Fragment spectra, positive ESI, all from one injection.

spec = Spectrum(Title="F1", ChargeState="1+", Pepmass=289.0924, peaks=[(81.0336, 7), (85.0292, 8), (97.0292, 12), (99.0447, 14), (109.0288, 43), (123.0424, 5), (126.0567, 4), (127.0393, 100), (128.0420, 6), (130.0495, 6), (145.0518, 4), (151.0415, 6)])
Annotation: Ion formula C12H17O8+; adduct and structure open. (p = 1.00). Retention 0.3 min.
Peaks: 81.0336 C5H5O+ | 85.0292 C4H5O2+ | 97.0292 C5H5O2+ (loss of C7H12O6) | 99.0447 C5H7O2+ (loss of C7H10O6) | 109.0288 C6H5O2+ (loss of C6H12O6) | 127.0393 C6H7O3+ (loss of C6H10O5)

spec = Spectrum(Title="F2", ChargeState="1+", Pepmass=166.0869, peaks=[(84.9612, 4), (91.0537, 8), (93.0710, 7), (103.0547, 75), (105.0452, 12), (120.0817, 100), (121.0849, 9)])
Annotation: Putatively Phenylalanine (C9H11NO2, [M+H]+): c1cccc(CC(N)C(=O)O)c1. Class: Organic acids and derivatives / Carboxylic acids and derivatives. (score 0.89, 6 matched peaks). Retention 0.5 min.
Peaks: 91.0537 C7H7+ benzyl/tropylium | 93.0710 C7H9+ from *Cc1ccccc1 | 103.0547 C8H7+ (loss of CH5NO2) | 120.0817 C8H10N+ phenylalanine immonium

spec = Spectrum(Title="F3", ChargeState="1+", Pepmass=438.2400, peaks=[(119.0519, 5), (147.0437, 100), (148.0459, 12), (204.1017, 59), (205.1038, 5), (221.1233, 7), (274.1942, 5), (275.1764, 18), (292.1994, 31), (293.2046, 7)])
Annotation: Dicoumaroyl Spermidine, C25H31N3O4, [M+H]+, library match (level 2). SMILES O=C(C=Cc1ccc(O)cc1)NCCCCNCCCNC(=O)C=Cc1ccc(O)cc1. Compound class: Benzenoids > Benzene and substituted derivatives. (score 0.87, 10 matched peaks). Retention 3.8 min.
Peaks: 147.0437 C9H7O2+ coumaroyl acylium | 204.1017 C12H14NO2+ from *CCCNC(=O)C=Cc1ccc(O)cc1 | 275.1764 C16H23N2O2+ (loss of C9H9NO2)

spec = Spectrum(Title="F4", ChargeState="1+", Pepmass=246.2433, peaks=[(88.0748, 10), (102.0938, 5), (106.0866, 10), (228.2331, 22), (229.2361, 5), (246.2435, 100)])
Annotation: Ion formula C14H32NO2+; adduct and structure open. Likely class: Fatty Acyls. (p = 1.00). Retention 5.0 min.
Peaks: 228.2331 C14H30NO+ (loss of H2O) | 246.2435 C14H32NO2+ precursor

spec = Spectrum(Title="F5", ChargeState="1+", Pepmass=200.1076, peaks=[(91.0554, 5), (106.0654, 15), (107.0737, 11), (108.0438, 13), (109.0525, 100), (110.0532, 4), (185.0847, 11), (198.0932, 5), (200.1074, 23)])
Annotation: Ion C13H14NO+, likely [M+H]+ of C13H13NO; structure open. Likely class: Benzene and substituted derivatives. (p = 0.99). Retention 5.6 min.
Peaks: 91.0554 C7H7+ (loss of C6H7NO) | 106.0654 C7H8N+ (loss of C6H6O) | 107.0737 C7H9N+• | 108.0438 C6H6NO+ (loss of C7H8) | 109.0525 C6H7NO+• | 185.0847 C12H11NO+• | 200.1074 C13H14NO+ precursor

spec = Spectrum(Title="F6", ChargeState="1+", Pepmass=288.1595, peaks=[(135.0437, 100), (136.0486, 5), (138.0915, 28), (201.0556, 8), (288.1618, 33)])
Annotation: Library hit: Piperanine; C17H21NO3; [M+H]+; N1(C(=O)C=CCCc2ccc3c(c2)OCO3)CCCCC1. (Benzodioxoles). Retention 5.9 min.
Peaks: 135.0437 C8H7O2+ methylenedioxybenzyl or methoxybenzoyl | 138.0915 C8H12NO+ from *C=CC(=O)N1CCCCC1 | 288.1618 C17H22NO3+ precursor

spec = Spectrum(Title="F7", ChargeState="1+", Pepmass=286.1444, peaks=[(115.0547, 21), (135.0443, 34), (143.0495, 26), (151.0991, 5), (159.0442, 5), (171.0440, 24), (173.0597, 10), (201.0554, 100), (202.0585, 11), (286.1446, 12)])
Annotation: Neutral formula C17H19NO3 ([M+H]+); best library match Piperine, SMILES O=C(C=CC=Cc1ccc2c(c1)OCO2)N1CCCCC1. Compound class: Alkaloids and derivatives. Retention 6.0 min.
Peaks: 115.0547 C9H7+ (loss of C8H13NO3) | 135.0443 C8H7O2+ (loss of C9H13NO) | 143.0495 C10H7O+ (loss of C7H13NO2) | 159.0442 C10H7O2+ (loss of C7H13NO) | 171.0440 C11H7O2+ (loss of C6H13NO) | 173.0597 C11H9O2+ from *C=CC=Cc1ccc2c(c1)OCO2 | 201.0554 C12H9O3+ from *C(=O)C=CC=Cc1ccc2c(c1)OCO2 | 286.1446 C17H20NO3+ precursor

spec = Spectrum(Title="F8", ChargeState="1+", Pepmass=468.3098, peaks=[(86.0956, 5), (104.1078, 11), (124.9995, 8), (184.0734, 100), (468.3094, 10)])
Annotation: Lipid: LPC 14:0 (C22H46NO7P, [M+H]+). Retention 6.4 min.
Peaks: 104.1078 C5H14NO+ | 124.9995 C2H6O4P+ | 184.0734 C5H15NO4P+ | 468.3094 C22H47NO7P+ precursor

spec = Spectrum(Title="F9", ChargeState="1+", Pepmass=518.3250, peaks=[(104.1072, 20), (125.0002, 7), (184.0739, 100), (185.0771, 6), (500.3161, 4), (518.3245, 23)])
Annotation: lysophosphatidylcholine; LPC 18:3; C26H48NO7P; [M+H]+. Retention 6.5 min.
Peaks: 104.1072 C5H14NO+ | 125.0002 C2H6O4P+ | 184.0739 C5H15NO4P+ | 500.3161 C26H47NO6P+ (loss of H2O) | 518.3245 C26H49NO7P+ precursor

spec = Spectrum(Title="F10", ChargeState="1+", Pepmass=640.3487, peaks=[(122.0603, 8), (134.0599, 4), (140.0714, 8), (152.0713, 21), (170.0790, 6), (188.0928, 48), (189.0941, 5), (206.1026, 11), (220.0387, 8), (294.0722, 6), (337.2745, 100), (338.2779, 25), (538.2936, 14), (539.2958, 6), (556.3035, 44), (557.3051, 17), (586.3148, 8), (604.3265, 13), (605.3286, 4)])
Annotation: Ion C29H55NO12P+, likely [M+H]+ of C29H54NO12P; structure open. Likely class: Glycerophospholipids. (p = 0.98). Retention 6.6 min.
Peaks: 122.0603 C7H8NO+ | 134.0599 C8H8NO+ | 140.0714 C7H10NO2+ | 152.0713 C8H10NO2+ | 188.0928 C8H14NO4+ | 206.1026 C8H16NO5+ | 337.2745 C21H37O3+ | 538.2936 C28H45NO7P+ (loss of CH10O5) | 556.3035 C28H47NO8P+ (loss of CH8O4) | 586.3148 C29H49NO9P+ (loss of 3 H2O) | 604.3265 C29H51NO10P+ (loss of 2 H2O)
Candidates for C29H54NO12P [M+H]+, with the chance of each: CCCCCC=CCC=CCCCCCCCC(=O)OCC(O)COP(=O)(O)OCCNCC1(O)OCC(O)C(O)C1O, p=0.44 | CCCCCC=CCC=CCCCCCCCC(=O)OC(CO)COP(=O)(O)OCCNCC1(O)OCC(O)C(O)C1O, p=0.27 | Hexosyl LPE 18:2, CCCCCC=CCC=CCCCCCCCC(=O)OC(CO)COP(=O)(O)OCCNC1OC(CO)C(O)C(O)C1O, p=0.06 | other, p=0.23

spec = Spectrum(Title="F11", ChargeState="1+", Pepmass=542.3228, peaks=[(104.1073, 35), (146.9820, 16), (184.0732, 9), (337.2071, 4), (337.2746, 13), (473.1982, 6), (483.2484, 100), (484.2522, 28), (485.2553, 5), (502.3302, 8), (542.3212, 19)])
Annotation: Ion C26H50NNaO7P+, likely [M+Na]+ of C26H50NO7P; structure open. Likely class: Glycerophospholipids. (p = 0.99). Retention 6.8 min.
Peaks: 104.1073 C5H14NO+ | 146.9820 C2H5NaO4P+ | 337.2746 C21H37O3+ | 483.2484 C23H41NaO7P+ (loss of C3H9N)

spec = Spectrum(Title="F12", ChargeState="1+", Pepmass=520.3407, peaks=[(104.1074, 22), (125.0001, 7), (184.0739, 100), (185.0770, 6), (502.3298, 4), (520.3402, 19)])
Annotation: LPC 18:2, C26H50NO7P, [M+H]+; lysophosphatidylcholine by its class-specific fragments. Retention 6.8 min.
Peaks: 104.1074 C5H14NO+ | 125.0001 C2H6O4P+ | 184.0739 C5H15NO4P+ | 502.3298 C26H49NO6P+ (loss of H2O) | 520.3402 C26H51NO7P+ precursor

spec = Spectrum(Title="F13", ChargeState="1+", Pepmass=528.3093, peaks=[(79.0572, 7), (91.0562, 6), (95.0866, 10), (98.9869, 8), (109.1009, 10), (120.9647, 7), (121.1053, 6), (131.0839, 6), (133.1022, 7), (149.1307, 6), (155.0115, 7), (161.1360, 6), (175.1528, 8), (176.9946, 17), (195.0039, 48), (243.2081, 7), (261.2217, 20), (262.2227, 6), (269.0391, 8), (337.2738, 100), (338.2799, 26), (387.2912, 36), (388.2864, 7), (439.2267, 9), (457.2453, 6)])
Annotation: LPE 22:5, C27H46NO7P, [M+H]+; lysophosphatidylethanolamine by its class-specific fragments. Retention 6.9 min.
Peaks: 95.0866 C7H11+ | 109.1009 C8H13+ | 133.1022 C10H13+ | 155.0115 C3H8O5P+ | 176.9946 C5H6O5P+ | 261.2217 C18H29O+ | 337.2738 C21H37O3+ (loss of C6H10NO4P) | 387.2912 C25H39O3+ (loss of C2H8NO4P) | 388.2864 C24H38NO3+ (loss of C3H9O4P) | 439.2267 C23H36O6P+ (loss of C4H11NO)

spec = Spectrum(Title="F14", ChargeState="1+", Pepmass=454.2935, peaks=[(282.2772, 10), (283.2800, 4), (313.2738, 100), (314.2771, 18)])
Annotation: Ion formula C21H45NO7P+; adduct and structure open. Likely class: Glycerophospholipids. (p = 1.00). Retention 7.0 min.
Peaks: 313.2738 C19H37O3+ (loss of C2H8NO4P)

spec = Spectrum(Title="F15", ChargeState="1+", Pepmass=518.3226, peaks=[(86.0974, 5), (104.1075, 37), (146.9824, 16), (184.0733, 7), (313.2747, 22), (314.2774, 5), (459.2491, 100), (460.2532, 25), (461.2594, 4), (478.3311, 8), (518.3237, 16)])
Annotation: Level 3: C24H50NO7P | [M+Na]+ | LPC 16:0 or isomer. Class: lysophosphatidylcholine. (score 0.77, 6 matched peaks). Retention 7.0 min.
Peaks: 86.0974 C5H12N+ | 104.1075 C5H14NO+ | 146.9824 C2H5NaO4P+ | 313.2747 C19H37O3+ | 459.2491 C21H41NaO7P+ (loss of C3H9N)

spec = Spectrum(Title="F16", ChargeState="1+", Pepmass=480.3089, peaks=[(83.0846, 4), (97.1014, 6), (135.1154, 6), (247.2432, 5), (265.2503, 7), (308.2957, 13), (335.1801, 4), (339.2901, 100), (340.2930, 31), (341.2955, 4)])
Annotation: Level 3: LPE 18:1 | C23H46NO7P | [M+H]+. Double-bond position and branching are not determined. Retention 7.0 min.
Peaks: 97.1014 C7H13+ | 247.2432 C18H31+ | 308.2957 C20H38NO+ (loss of C3H9O6P) | 339.2901 C21H39O3+ (loss of C2H8NO4P)

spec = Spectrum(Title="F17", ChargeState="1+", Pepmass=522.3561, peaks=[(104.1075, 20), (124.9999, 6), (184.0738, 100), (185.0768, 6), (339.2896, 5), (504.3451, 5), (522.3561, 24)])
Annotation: Lipid: LPC 18:1 (C26H52NO7P, [M+H]+). Retention 7.2 min.
Peaks: 104.1075 C5H14NO+ | 124.9999 C2H6O4P+ | 184.0738 C5H15NO4P+ | 339.2896 C21H39O3+ (loss of C5H14NO4P) | 504.3451 C26H51NO6P+ (loss of H2O) | 522.3561 C26H53NO7P+ precursor

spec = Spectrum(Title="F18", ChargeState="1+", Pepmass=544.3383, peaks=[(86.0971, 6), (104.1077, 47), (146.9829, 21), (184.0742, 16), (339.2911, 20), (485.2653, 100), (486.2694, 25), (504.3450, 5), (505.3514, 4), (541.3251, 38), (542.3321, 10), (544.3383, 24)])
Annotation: Ion C26H52NNaO7P+, likely [M+Na]+ of C26H52NO7P; structure open. Likely class: Glycerophospholipids. (p = 0.98). Retention 7.2 min.
Peaks: 86.0971 C5H12N+ | 104.1077 C5H14NO+ | 146.9829 C2H5NaO4P+ | 339.2911 C21H39O3+ | 485.2653 C23H43NaO7P+ (loss of C3H9N)

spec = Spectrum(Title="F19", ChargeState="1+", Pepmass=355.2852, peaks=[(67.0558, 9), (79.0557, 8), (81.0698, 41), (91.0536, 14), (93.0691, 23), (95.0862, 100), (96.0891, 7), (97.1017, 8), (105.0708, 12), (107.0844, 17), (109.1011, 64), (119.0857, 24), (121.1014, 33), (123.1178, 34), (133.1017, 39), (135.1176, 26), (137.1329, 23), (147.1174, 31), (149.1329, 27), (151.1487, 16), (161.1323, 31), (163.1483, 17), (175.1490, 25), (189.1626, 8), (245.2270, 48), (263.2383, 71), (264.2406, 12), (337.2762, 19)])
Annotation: Ion formula C21H39O4+; adduct and structure open. May be an in-source fragment. (p = 1.00). Retention 7.2 min.
Peaks: 81.0698 C6H9+ | 91.0536 C7H7+ | 95.0862 C7H11+ | 97.1017 C7H13+ | 105.0708 C8H9+ | 109.1011 C8H13+ | 119.0857 C9H11+ | 121.1014 C9H13+ | 123.1178 C9H15+ | 133.1017 C10H13+ | 135.1176 C10H15+ | 137.1329 C10H17+ | 147.1174 C11H15+ | 149.1329 C11H17+ | 151.1487 C11H19+ | 161.1323 C12H17+ (loss of C9H22O4) | 163.1483 C12H19+ (loss of C9H20O4) | 175.1490 C13H19+ (loss of C8H20O4) | 245.2270 C18H29+ (loss of C3H10O4) | 263.2383 C18H31O+ (loss of C3H8O3)

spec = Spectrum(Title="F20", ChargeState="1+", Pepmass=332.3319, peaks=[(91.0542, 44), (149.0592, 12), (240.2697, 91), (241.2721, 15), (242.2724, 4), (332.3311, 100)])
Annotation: [M]+ of C23H42N: Benzyl-dimethyl-tetradecylammonium, CCCCCCCCCCCCCC[N+](C)(C)Cc1ccccc1, or an isomer much like it. Likely class: Benzene and substituted derivatives. (p = 0.96). Retention 7.6 min.
Peaks: 91.0542 C7H7+ | 240.2697 C16H34N+ (loss of C7H8) | 332.3311 C23H42N+ precursor
Candidates for C23H42N [M]+, with the chance of each: Benzyl-dimethyl-tetradecylammonium, CCCCCCCCCCCCCC[N+](C)(C)Cc1ccccc1, p=0.96 | other, p=0.04

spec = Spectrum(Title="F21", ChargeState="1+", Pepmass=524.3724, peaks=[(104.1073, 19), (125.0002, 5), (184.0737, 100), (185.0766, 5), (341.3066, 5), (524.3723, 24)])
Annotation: LPC 18:0, C26H54NO7P, [M+H]+; lysophosphatidylcholine by its class-specific fragments. Retention 7.6 min.
Peaks: 104.1073 C5H14NO+ | 125.0002 C2H6O4P+ | 184.0737 C5H15NO4P+ | 341.3066 C21H41O3+ (loss of C5H14NO4P) | 524.3723 C26H55NO7P+ precursor

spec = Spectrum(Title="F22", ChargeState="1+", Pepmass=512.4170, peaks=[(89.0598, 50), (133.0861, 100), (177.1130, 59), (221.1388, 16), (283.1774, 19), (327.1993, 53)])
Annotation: Ion C26H58NO8+, likely [M+NH4]+ of C26H54O8; structure open. Likely class: Organooxygen compounds. (p = 0.93). Retention 7.8 min.
Peaks: 89.0598 C4H9O2+ | 133.0861 C6H13O3+ | 177.1130 C8H17O4+ | 221.1388 C10H21O5+
Candidates for C26H54O8 [M+NH4]+, with the chance of each: Dodecylheptaglycol, CCCCCCCCCCCCOCCOCCOCCOCCOCCOCCOCCO, p=0.38 | CCCCCCCCCCC(C)OCCOCCOCCOCCOCCOCCOCCO (in silico), p=0.04 | CCCCCCCC(CCCC)OCCOCCOCCOCCOCCOCCOCCO, p=0.04 | other, p=0.54

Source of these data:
Source given for the study: food metagenome
Mass spectrometer: maXis
Extract: ethanol
Method: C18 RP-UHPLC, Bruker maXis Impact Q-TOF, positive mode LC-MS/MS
Material: food and beverage
Dataset: Global Foodomics dataset 3500
